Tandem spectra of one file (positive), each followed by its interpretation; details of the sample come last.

{"spectrum": "F1", "parent_mz": 343.2960, "z": "1+", "mz": [81.954, 209.169, 217.080, 234.120, 240.232, 240.277, 240.771, 241.235, 242.235, 260.914, 289.074, 309.202, 337.150, 343.296], "relInt": [78, 88, 79, 81, 1000, 102, 72, 237, 69, 91, 75, 95, 85, 287], "annotation": ["", "", "", "", "C15H30NO+", "", "", "", "", "", "", "", "", "precursor"]}
Annotation: Composition C19H39N2O3+; not identified further. Likely class: Carboxylic acids and derivatives. RT = 286 s

{"spectrum": "F2", "parent_mz": 297.1337, "z": "1+", "mz": [97.107, 105.071, 109.067, 111.044, 116.041, 123.081, 129.051, 133.065, 134.072, 257.250, 261.103, 278.867, 279.125, 297.133], "relInt": [101, 192, 124, 80, 91, 115, 79, 1000, 87, 77, 84, 105, 89, 199], "annotation": ["", "C8H9+", "", "C6H7O2+", "", "C8H11O+", "", "C9H9O+", "", "", "", "", "", "precursor"]}
Annotation: Composition C15H21O6+; not identified further. RT = 307 s

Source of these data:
Source: Homo sapiens
MS platform: maXis
Material: skin swab
Method: C18 reverse phase, ESI positive, maXis
Clinical group: healthy
Extract: ethanol-water (1:1)
Project: Metabolites of psoriasis vs healthy skin Pilot study
Accession: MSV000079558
